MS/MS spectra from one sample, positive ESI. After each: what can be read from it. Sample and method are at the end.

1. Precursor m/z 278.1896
peak_mz=58.066 intensity=44 label=C3H8N+; peak_mz=84.081 intensity=93 label=C5H10N+; peak_mz=91.054 intensity=329 label=C7H7+; peak_mz=105.070 intensity=298 label=C8H9+; peak_mz=117.070 intensity=242 label=C9H9+; peak_mz=124.088 intensity=26; peak_mz=129.071 intensity=23 label=C10H9+; peak_mz=149.023 intensity=255; peak_mz=155.086 intensity=79 label=C12H11+; peak_mz=178.079 intensity=25; peak_mz=179.087 intensity=38 label=C14H11+; peak_mz=191.085 intensity=130 label=C15H11+; peak_mz=204.047 intensity=70; peak_mz=205.104 intensity=53; peak_mz=218.112 intensity=53; peak_mz=233.132 intensity=419 label=C18H17+; peak_mz=234.136 intensity=81; peak_mz=278.189 intensity=1000 label=precursor
Assignment: The ion is C20H24N+. Confidence 1.00. RT = 6.2 min

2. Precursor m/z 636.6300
peak_mz=56.050 intensity=15; peak_mz=59.050 intensity=11; peak_mz=60.045 intensity=12; peak_mz=69.070 intensity=13; peak_mz=82.066 intensity=43 label=C5H8N+; peak_mz=93.070 intensity=13; peak_mz=121.102 intensity=15; peak_mz=250.252 intensity=184 label=C17H32N+; peak_mz=251.260 intensity=17; peak_mz=252.268 intensity=85 label=C17H34N+; peak_mz=264.242 intensity=44; peak_mz=264.268 intensity=1000 label=C18H34N+; peak_mz=265.272 intensity=183; peak_mz=282.278 intensity=93 label=C18H36NO+; peak_mz=283.285 intensity=15; peak_mz=354.379 intensity=14; peak_mz=618.630 intensity=38; peak_mz=619.630 intensity=16
Assignment: Level 3: Cer 18:1;O2/23:0 | C41H81NO3 | [M+H]+. RT = 5.8 min

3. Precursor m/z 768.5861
peak_mz=55.055 intensity=11; peak_mz=57.071 intensity=41 label=C4H9+; peak_mz=60.081 intensity=15; peak_mz=69.070 intensity=17; peak_mz=71.074 intensity=10; peak_mz=71.086 intensity=49 label=C5H11+; peak_mz=83.086 intensity=27; peak_mz=85.102 intensity=35; peak_mz=86.096 intensity=159 label=C5H12N+; peak_mz=95.086 intensity=10; peak_mz=97.102 intensity=15; peak_mz=120.967 intensity=12; peak_mz=125.002 intensity=41; peak_mz=146.982 intensity=122; peak_mz=164.010 intensity=12; peak_mz=184.050 intensity=36; peak_mz=184.073 intensity=1000 label=C5H15NO4P+; peak_mz=185.079 intensity=11
Assignment: The ion is C44H83NO7P+. Confidence 0.96. RT = 6.8 min

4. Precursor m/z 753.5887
peak_mz=57.071 intensity=143 label=C4H9+; peak_mz=67.055 intensity=108 label=C5H7+; peak_mz=69.071 intensity=61 label=C5H9+; peak_mz=71.073 intensity=44; peak_mz=71.086 intensity=57 label=C5H11+; peak_mz=81.071 intensity=129 label=C6H9+; peak_mz=85.102 intensity=55 label=C6H13+; peak_mz=86.096 intensity=1000 label=C5H12N+; peak_mz=93.070 intensity=57 label=C7H9+; peak_mz=95.086 intensity=124 label=C7H11+; peak_mz=146.982 intensity=760 label=C2H5NaO4P+; peak_mz=184.074 intensity=200; peak_mz=363.293 intensity=102; peak_mz=389.310 intensity=51; peak_mz=570.521 intensity=867; peak_mz=571.527 intensity=331; peak_mz=694.514 intensity=426 label=C38H74NNaO6P+; peak_mz=695.515 intensity=280 label=C37H73N2NaO6P+
Assignment: [M+Na]+ of SM 36:1;O2, C41H83N2O6P. Confidence 0.92. RT = 5.0 min

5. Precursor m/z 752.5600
peak_mz=67.054 intensity=503 label=C5H7+; peak_mz=69.071 intensity=268 label=C5H9+; peak_mz=79.055 intensity=350 label=C6H7+; peak_mz=81.070 intensity=394 label=C6H9+; peak_mz=86.096 intensity=375 label=C5H12N+; peak_mz=91.054 intensity=397 label=C7H7+; peak_mz=93.070 intensity=344 label=C7H9+; peak_mz=95.086 intensity=482 label=C7H11+; peak_mz=105.071 intensity=313 label=C8H9+; peak_mz=119.087 intensity=333 label=C9H11+; peak_mz=133.103 intensity=245; peak_mz=146.982 intensity=386; peak_mz=203.183 intensity=291; peak_mz=294.314 intensity=371 label=C20H40N+; peak_mz=361.273 intensity=1000 label=C23H37O3+; peak_mz=362.277 intensity=294; peak_mz=392.292 intensity=547; peak_mz=570.523 intensity=401 label=C38H68NO2+
Assignment: The ion is C43H79NO7P+. Class: Glycerophospholipids. Confidence 0.99. RT = 6.3 min

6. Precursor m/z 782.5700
peak_mz=57.070 intensity=27; peak_mz=60.081 intensity=20; peak_mz=69.070 intensity=22; peak_mz=71.086 intensity=26; peak_mz=81.070 intensity=26; peak_mz=83.086 intensity=21; peak_mz=86.096 intensity=286 label=C5H12N+; peak_mz=95.085 intensity=38; peak_mz=109.101 intensity=22; peak_mz=125.000 intensity=39; peak_mz=146.982 intensity=479 label=C2H5NaO4P+; peak_mz=184.073 intensity=1000; peak_mz=185.077 intensity=20; peak_mz=577.518 intensity=24; peak_mz=599.499 intensity=62; peak_mz=600.503 intensity=31; peak_mz=723.489 intensity=26; peak_mz=782.565 intensity=20 label=precursor
Assignment: The ion is C42H82NNaO8P+. Class: Glycerophospholipids. Confidence 0.95. RT = 5.7 min

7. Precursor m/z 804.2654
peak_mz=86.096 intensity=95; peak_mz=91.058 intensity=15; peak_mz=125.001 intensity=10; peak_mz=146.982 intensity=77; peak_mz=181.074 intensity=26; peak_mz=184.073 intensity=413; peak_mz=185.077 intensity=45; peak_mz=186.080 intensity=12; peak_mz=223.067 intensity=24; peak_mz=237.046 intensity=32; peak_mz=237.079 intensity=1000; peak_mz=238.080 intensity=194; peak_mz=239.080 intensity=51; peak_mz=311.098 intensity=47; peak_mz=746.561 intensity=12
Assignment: No annotation. RT = 5.8 min

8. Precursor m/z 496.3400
peak_mz=59.041 intensity=11; peak_mz=60.081 intensity=25; peak_mz=81.070 intensity=13; peak_mz=86.097 intensity=149 label=C5H12N+; peak_mz=87.044 intensity=87 label=C4H7O2+; peak_mz=104.107 intensity=445 label=C5H14NO+; peak_mz=105.111 intensity=18; peak_mz=124.993 intensity=12; peak_mz=125.001 intensity=41 label=C2H6O4P+; peak_mz=184.073 intensity=1000 label=C5H15NO4P+; peak_mz=185.080 intensity=69; peak_mz=238.768 intensity=12; peak_mz=478.334 intensity=21
Assignment: lysophosphatidylcholine; LPC 16:0; C24H50NO7P; [M+H]+. The spectrum gives chain length, not branching or attachment site. RT = 4.9 min

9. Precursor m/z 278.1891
peak_mz=58.066 intensity=24 label=C3H8N+; peak_mz=84.082 intensity=90 label=C5H10N+; peak_mz=91.054 intensity=336 label=C7H7+; peak_mz=92.058 intensity=22; peak_mz=105.070 intensity=299 label=C8H9+; peak_mz=117.070 intensity=261 label=C9H9+; peak_mz=124.088 intensity=58; peak_mz=149.023 intensity=262; peak_mz=155.087 intensity=52; peak_mz=156.013 intensity=21; peak_mz=179.087 intensity=24 label=C14H11+; peak_mz=191.085 intensity=143 label=C15H11+; peak_mz=204.047 intensity=112; peak_mz=205.104 intensity=27; peak_mz=218.111 intensity=56; peak_mz=233.132 intensity=439 label=C18H17+; peak_mz=234.136 intensity=96; peak_mz=278.189 intensity=1000 label=precursor
Assignment: The ion is C20H24N+. Confidence 1.00. RT = 6.3 min

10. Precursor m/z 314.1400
peak_mz=105.033 intensity=118 label=C7H5O+; peak_mz=149.060 intensity=770 label=C9H9O2+; peak_mz=150.063 intensity=53; peak_mz=212.107 intensity=14; peak_mz=268.096 intensity=1000 label=C16H14NO3+; peak_mz=269.099 intensity=209; peak_mz=270.102 intensity=13; peak_mz=286.107 intensity=563 label=C16H16NO4+; peak_mz=287.110 intensity=112; peak_mz=314.138 intensity=12 label=precursor
Assignment: The ion is C18H20NO4+. Confidence 1.00. RT = 4.9 min

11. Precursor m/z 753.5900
peak_mz=57.070 intensity=150 label=C4H9+; peak_mz=67.054 intensity=222 label=C5H7+; peak_mz=69.070 intensity=171 label=C5H9+; peak_mz=71.086 intensity=147 label=C5H11+; peak_mz=79.054 intensity=163 label=C6H7+; peak_mz=81.070 intensity=237 label=C6H9+; peak_mz=86.096 intensity=1000 label=C5H12N+; peak_mz=91.054 intensity=149 label=C7H7+; peak_mz=93.070 intensity=236 label=C7H9+; peak_mz=95.085 intensity=260 label=C7H11+; peak_mz=146.982 intensity=890 label=C2H5NaO4P+; peak_mz=184.073 intensity=261; peak_mz=363.289 intensity=137; peak_mz=389.305 intensity=335; peak_mz=570.521 intensity=771; peak_mz=571.524 intensity=337; peak_mz=694.513 intensity=507 label=C38H74NNaO6P+; peak_mz=695.518 intensity=234
Assignment: The ion is C41H83N2NaO6P+. Class: Sphingolipids. Confidence 0.99. RT = 5.5 min

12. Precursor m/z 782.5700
peak_mz=57.070 intensity=18; peak_mz=60.081 intensity=21; peak_mz=67.055 intensity=10; peak_mz=69.070 intensity=13; peak_mz=71.073 intensity=14; peak_mz=71.086 intensity=15; peak_mz=81.070 intensity=19; peak_mz=83.085 intensity=15; peak_mz=86.096 intensity=219 label=C5H12N+; peak_mz=95.085 intensity=25; peak_mz=125.000 intensity=48; peak_mz=146.982 intensity=277 label=C2H5NaO4P+; peak_mz=184.073 intensity=1000; peak_mz=185.077 intensity=23; peak_mz=577.518 intensity=12; peak_mz=599.499 intensity=32; peak_mz=600.503 intensity=14; peak_mz=723.490 intensity=14
Assignment: The ion is C42H82NNaO8P+. Confidence 0.95. RT = 5.2 min

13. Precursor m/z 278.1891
peak_mz=58.066 intensity=29 label=C3H8N+; peak_mz=84.081 intensity=66 label=C5H10N+; peak_mz=91.054 intensity=354 label=C7H7+; peak_mz=105.070 intensity=288 label=C8H9+; peak_mz=106.074 intensity=15; peak_mz=117.070 intensity=241 label=C9H9+; peak_mz=124.087 intensity=44; peak_mz=149.023 intensity=244; peak_mz=155.087 intensity=80; peak_mz=156.013 intensity=47; peak_mz=179.086 intensity=17 label=C14H11+; peak_mz=191.088 intensity=124; peak_mz=204.047 intensity=62; peak_mz=205.102 intensity=25 label=C16H13+; peak_mz=218.112 intensity=67; peak_mz=233.132 intensity=384 label=C18H17+; peak_mz=234.139 intensity=105; peak_mz=278.189 intensity=1000 label=precursor
Assignment: The ion is C20H24N+. Class: Dibenzocycloheptenes. Confidence 1.00. RT = 6.9 min

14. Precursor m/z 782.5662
peak_mz=57.070 intensity=71 label=C4H9+; peak_mz=67.055 intensity=45 label=C5H7+; peak_mz=69.070 intensity=54 label=C5H9+; peak_mz=71.086 intensity=54 label=C5H11+; peak_mz=81.070 intensity=73 label=C6H9+; peak_mz=83.086 intensity=47 label=C6H11+; peak_mz=86.096 intensity=519 label=C5H12N+; peak_mz=95.085 intensity=90 label=C7H11+; peak_mz=97.101 intensity=37; peak_mz=109.101 intensity=40 label=C8H13+; peak_mz=125.000 intensity=45; peak_mz=146.982 intensity=1000 label=C2H5NaO4P+; peak_mz=184.073 intensity=956; peak_mz=577.518 intensity=50; peak_mz=599.499 intensity=132; peak_mz=600.503 intensity=52; peak_mz=723.492 intensity=55 label=C39H73NaO8P+; peak_mz=782.567 intensity=44 label=precursor
Assignment: The ion is C42H82NNaO8P+. Confidence 0.95. RT = 6.1 min

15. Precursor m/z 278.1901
peak_mz=58.066 intensity=32 label=C3H8N+; peak_mz=84.081 intensity=95 label=C5H10N+; peak_mz=91.054 intensity=374 label=C7H7+; peak_mz=105.070 intensity=292 label=C8H9+; peak_mz=117.070 intensity=247 label=C9H9+; peak_mz=118.074 intensity=25; peak_mz=124.088 intensity=59; peak_mz=149.023 intensity=240; peak_mz=155.085 intensity=87 label=C12H11+; peak_mz=156.013 intensity=22; peak_mz=191.085 intensity=151 label=C15H11+; peak_mz=192.090 intensity=37; peak_mz=204.045 intensity=92; peak_mz=205.103 intensity=37 label=C16H13+; peak_mz=218.111 intensity=27; peak_mz=233.132 intensity=400 label=C18H17+; peak_mz=234.136 intensity=120; peak_mz=278.189 intensity=1000 label=precursor
Assignment: The ion is C20H24N+. Class: Dibenzocycloheptenes. Confidence 1.00. RT = 6.7 min

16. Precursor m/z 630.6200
peak_mz=55.055 intensity=250 label=C4H7+; peak_mz=67.055 intensity=289 label=C5H7+; peak_mz=69.071 intensity=391 label=C5H9+; peak_mz=79.055 intensity=226 label=C6H7+; peak_mz=81.070 intensity=343 label=C6H9+; peak_mz=83.086 intensity=304 label=C6H11+; peak_mz=93.070 intensity=374 label=C7H9+; peak_mz=95.086 intensity=312 label=C7H11+; peak_mz=97.102 intensity=253 label=C7H13+; peak_mz=107.086 intensity=229 label=C8H11+; peak_mz=121.102 intensity=260 label=C9H13+; peak_mz=264.268 intensity=487 label=C18H34N+; peak_mz=390.373 intensity=458 label=C26H48NO+; peak_mz=391.381 intensity=201; peak_mz=612.605 intensity=1000 label=C42H78NO+; peak_mz=613.609 intensity=583; peak_mz=614.626 intensity=159; peak_mz=630.616 intensity=769 label=precursor
Assignment: [M+H-H2O]+ of Cer 18:1;O2/24:1, C42H81NO3 (rule-based lipid annotation). RT = 6.8 min

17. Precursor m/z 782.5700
peak_mz=57.070 intensity=17; peak_mz=60.081 intensity=24; peak_mz=69.070 intensity=12; peak_mz=71.073 intensity=11; peak_mz=71.086 intensity=15; peak_mz=81.070 intensity=17; peak_mz=83.086 intensity=13; peak_mz=86.096 intensity=195 label=C5H12N+; peak_mz=95.085 intensity=20; peak_mz=104.107 intensity=12; peak_mz=125.000 intensity=44; peak_mz=146.982 intensity=245 label=C2H5NaO4P+; peak_mz=184.073 intensity=1000; peak_mz=185.077 intensity=22; peak_mz=577.518 intensity=11; peak_mz=599.499 intensity=31; peak_mz=600.502 intensity=14; peak_mz=723.490 intensity=13
Assignment: The ion is C42H82NNaO8P+. Confidence 0.95. RT = 5.6 min

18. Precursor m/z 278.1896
peak_mz=58.066 intensity=23 label=C3H8N+; peak_mz=84.082 intensity=74 label=C5H10N+; peak_mz=91.054 intensity=339 label=C7H7+; peak_mz=105.070 intensity=271 label=C8H9+; peak_mz=117.070 intensity=256 label=C9H9+; peak_mz=124.088 intensity=24; peak_mz=129.071 intensity=18 label=C10H9+; peak_mz=149.023 intensity=216; peak_mz=155.087 intensity=87; peak_mz=156.013 intensity=27; peak_mz=191.085 intensity=114 label=C15H11+; peak_mz=204.047 intensity=85; peak_mz=205.104 intensity=56; peak_mz=218.112 intensity=56; peak_mz=233.111 intensity=22; peak_mz=233.132 intensity=366 label=C18H17+; peak_mz=234.139 intensity=69; peak_mz=278.189 intensity=1000 label=precursor
Assignment: The ion is C20H24N+. Confidence 1.00. RT = 6.5 min

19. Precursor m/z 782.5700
peak_mz=57.070 intensity=21; peak_mz=60.081 intensity=20; peak_mz=67.055 intensity=11; peak_mz=71.074 intensity=11; peak_mz=71.086 intensity=10; peak_mz=81.071 intensity=16; peak_mz=86.096 intensity=203 label=C5H12N+; peak_mz=95.085 intensity=20; peak_mz=109.102 intensity=13; peak_mz=125.000 intensity=47; peak_mz=146.982 intensity=236 label=C2H5NaO4P+; peak_mz=184.073 intensity=1000; peak_mz=185.079 intensity=16; peak_mz=577.526 intensity=10; peak_mz=599.497 intensity=26; peak_mz=600.517 intensity=15; peak_mz=723.509 intensity=11; peak_mz=724.511 intensity=11
Assignment: The ion is C42H82NNaO8P+. Confidence 0.95. RT = 4.9 min

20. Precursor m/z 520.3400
peak_mz=57.071 intensity=11; peak_mz=60.082 intensity=31; peak_mz=86.096 intensity=190 label=C5H12N+; peak_mz=95.086 intensity=11; peak_mz=104.107 intensity=268 label=C5H14NO+; peak_mz=125.000 intensity=67 label=C2H6O4P+; peak_mz=184.051 intensity=30; peak_mz=184.073 intensity=1000 label=C5H15NO4P+; peak_mz=185.079 intensity=32; peak_mz=264.268 intensity=38; peak_mz=502.338 intensity=22; peak_mz=502.507 intensity=27; peak_mz=503.340 intensity=12; peak_mz=520.340 intensity=35 label=precursor
Assignment: Lipid: LPC 18:2 (C26H50NO7P, [M+H]+). RT = 5.0 min

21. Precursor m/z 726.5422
peak_mz=57.034 intensity=145 label=C3H5O+; peak_mz=57.070 intensity=153 label=C4H9+; peak_mz=67.055 intensity=292 label=C5H7+; peak_mz=69.070 intensity=305 label=C5H9+; peak_mz=71.086 intensity=131 label=C5H11+; peak_mz=81.070 intensity=449 label=C6H9+; peak_mz=83.086 intensity=206 label=C6H11+; peak_mz=93.070 intensity=173 label=C7H9+; peak_mz=95.085 intensity=360 label=C7H11+; peak_mz=97.101 intensity=163 label=C7H13+; peak_mz=107.086 intensity=137 label=C8H11+; peak_mz=109.101 intensity=224 label=C8H13+; peak_mz=121.101 intensity=140 label=C9H13+; peak_mz=184.074 intensity=314 label=C5H15NO4P+; peak_mz=337.273 intensity=1000 label=C21H37O3+; peak_mz=338.277 intensity=196; peak_mz=363.288 intensity=195 label=C23H39O3+; peak_mz=390.275 intensity=169
Assignment: The ion is C41H77NO7P+. Confidence 1.00. RT = 5.5 min

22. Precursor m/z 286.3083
peak_mz=55.055 intensity=12; peak_mz=57.070 intensity=528 label=C4H9+; peak_mz=58.074 intensity=19; peak_mz=69.071 intensity=33 label=C5H9+; peak_mz=71.086 intensity=433 label=C5H11+; peak_mz=72.089 intensity=14; peak_mz=81.070 intensity=11; peak_mz=83.086 intensity=34 label=C6H11+; peak_mz=85.065 intensity=11; peak_mz=85.101 intensity=255 label=C6H13+; peak_mz=86.105 intensity=13; peak_mz=97.102 intensity=16; peak_mz=165.115 intensity=17; peak_mz=235.897 intensity=28; peak_mz=251.203 intensity=16; peak_mz=263.892 intensity=11; peak_mz=271.228 intensity=13; peak_mz=286.309 intensity=1000 label=precursor
Assignment: The ion is C18H40NO+. Confidence 1.00. RT = 5.2 min

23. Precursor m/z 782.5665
peak_mz=57.070 intensity=55 label=C4H9+; peak_mz=67.055 intensity=43 label=C5H7+; peak_mz=69.070 intensity=39; peak_mz=71.073 intensity=35; peak_mz=71.086 intensity=46 label=C5H11+; peak_mz=81.070 intensity=61 label=C6H9+; peak_mz=83.086 intensity=49 label=C6H11+; peak_mz=86.096 intensity=481 label=C5H12N+; peak_mz=95.085 intensity=84 label=C7H11+; peak_mz=109.101 intensity=41 label=C8H13+; peak_mz=125.000 intensity=55; peak_mz=146.982 intensity=942 label=C2H5NaO4P+; peak_mz=184.073 intensity=1000; peak_mz=577.518 intensity=43; peak_mz=599.499 intensity=114; peak_mz=600.502 intensity=51; peak_mz=723.492 intensity=51 label=C39H73NaO8P+; peak_mz=782.565 intensity=39 label=precursor
Assignment: The ion is C42H82NNaO8P+. Confidence 0.95. RT = 5.9 min

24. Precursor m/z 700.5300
peak_mz=55.055 intensity=42 label=C4H7+; peak_mz=57.071 intensity=50 label=C4H9+; peak_mz=67.054 intensity=127 label=C5H7+; peak_mz=69.070 intensity=92 label=C5H9+; peak_mz=81.070 intensity=148 label=C6H9+; peak_mz=83.085 intensity=91 label=C6H11+; peak_mz=86.096 intensity=131 label=C5H12N+; peak_mz=93.070 intensity=44 label=C7H9+; peak_mz=95.085 intensity=107 label=C7H11+; peak_mz=97.102 intensity=45 label=C7H13+; peak_mz=109.102 intensity=44 label=C8H13+; peak_mz=125.001 intensity=41; peak_mz=135.119 intensity=46; peak_mz=184.073 intensity=1000 label=C5H15NO4P+; peak_mz=266.284 intensity=86 label=C18H36N+; peak_mz=337.273 intensity=476 label=C21H37O3+; peak_mz=338.276 intensity=128; peak_mz=364.260 intensity=146
Assignment: The ion is C39H75NO7P+. Confidence 1.00. RT = 5.5 min

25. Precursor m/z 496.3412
peak_mz=60.081 intensity=44 label=C3H10N+; peak_mz=86.096 intensity=174 label=C5H12N+; peak_mz=87.045 intensity=20; peak_mz=104.107 intensity=828 label=C5H14NO+; peak_mz=105.111 intensity=30; peak_mz=125.000 intensity=61 label=C2H6O4P+; peak_mz=184.051 intensity=31; peak_mz=184.073 intensity=1000 label=C5H15NO4P+; peak_mz=185.077 intensity=55; peak_mz=313.276 intensity=18; peak_mz=478.331 intensity=53 label=C24H49NO6P+; peak_mz=479.336 intensity=11; peak_mz=496.341 intensity=138 label=precursor
Assignment: Lipid: LPC 16:0 (C24H50NO7P, [M+H]+). RT = 5.1 min

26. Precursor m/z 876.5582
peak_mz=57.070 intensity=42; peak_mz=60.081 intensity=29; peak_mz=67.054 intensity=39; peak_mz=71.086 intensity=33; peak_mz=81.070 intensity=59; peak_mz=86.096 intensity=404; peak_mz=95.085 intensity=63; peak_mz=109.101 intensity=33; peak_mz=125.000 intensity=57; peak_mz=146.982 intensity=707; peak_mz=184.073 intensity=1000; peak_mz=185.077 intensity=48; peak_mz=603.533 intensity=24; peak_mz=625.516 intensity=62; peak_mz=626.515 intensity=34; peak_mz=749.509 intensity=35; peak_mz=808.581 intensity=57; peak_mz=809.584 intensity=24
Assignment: No confident match or formula. RT = 6.9 min

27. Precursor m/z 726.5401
peak_mz=57.071 intensity=88 label=C4H9+; peak_mz=67.055 intensity=334 label=C5H7+; peak_mz=69.070 intensity=91 label=C5H9+; peak_mz=71.086 intensity=99 label=C5H11+; peak_mz=79.055 intensity=137 label=C6H7+; peak_mz=81.070 intensity=458 label=C6H9+; peak_mz=83.086 intensity=182 label=C6H11+; peak_mz=85.102 intensity=176 label=C6H13+; peak_mz=86.097 intensity=86 label=C5H12N+; peak_mz=93.070 intensity=91 label=C7H9+; peak_mz=95.086 intensity=490 label=C7H11+; peak_mz=107.086 intensity=97 label=C8H11+; peak_mz=109.102 intensity=97 label=C8H13+; peak_mz=184.076 intensity=405 label=C12H10NO+; peak_mz=337.273 intensity=1000 label=C21H37O3+; peak_mz=338.282 intensity=206; peak_mz=390.283 intensity=241; peak_mz=392.297 intensity=91
Assignment: The ion is C41H77NO7P+. Class: Glycerophospholipids. Confidence 1.00. RT = 5.0 min

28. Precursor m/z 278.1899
peak_mz=84.081 intensity=98 label=C5H10N+; peak_mz=91.054 intensity=352 label=C7H7+; peak_mz=105.070 intensity=273 label=C8H9+; peak_mz=117.070 intensity=250 label=C9H9+; peak_mz=124.087 intensity=64; peak_mz=149.023 intensity=255; peak_mz=155.086 intensity=75 label=C12H11+; peak_mz=156.011 intensity=53; peak_mz=191.086 intensity=136 label=C15H11+; peak_mz=204.044 intensity=126; peak_mz=205.101 intensity=65 label=C16H13+; peak_mz=213.923 intensity=307; peak_mz=218.109 intensity=68; peak_mz=231.933 intensity=75; peak_mz=233.132 intensity=417 label=C18H17+; peak_mz=234.136 intensity=82; peak_mz=236.939 intensity=56; peak_mz=278.189 intensity=1000 label=precursor
Assignment: The ion is C20H24N+. Confidence 1.00. RT = 5.1 min

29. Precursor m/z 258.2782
peak_mz=57.070 intensity=469 label=C4H9+; peak_mz=58.066 intensity=24 label=C3H8N+; peak_mz=69.071 intensity=77 label=C5H9+; peak_mz=71.086 intensity=381 label=C5H11+; peak_mz=83.086 intensity=27 label=C6H11+; peak_mz=85.102 intensity=273 label=C6H13+; peak_mz=97.102 intensity=24 label=C7H13+; peak_mz=101.061 intensity=21; peak_mz=109.102 intensity=24 label=C8H13+; peak_mz=112.878 intensity=22; peak_mz=204.142 intensity=36; peak_mz=207.877 intensity=23; peak_mz=223.171 intensity=23; peak_mz=241.221 intensity=27; peak_mz=256.100 intensity=20; peak_mz=258.278 intensity=1000 label=precursor
Assignment: The ion is C16H36NO+. Confidence 1.00. RT = 5.1 min

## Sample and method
Mass spectrometer: Q Exactive
Preparation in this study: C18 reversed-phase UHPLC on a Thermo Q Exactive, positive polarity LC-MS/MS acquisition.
Method: C18 RP-UHPLC, positive mode, Q Exactive
Run type: standard
Title: ONR HumanStudy
Keywords: Sleep
Accession: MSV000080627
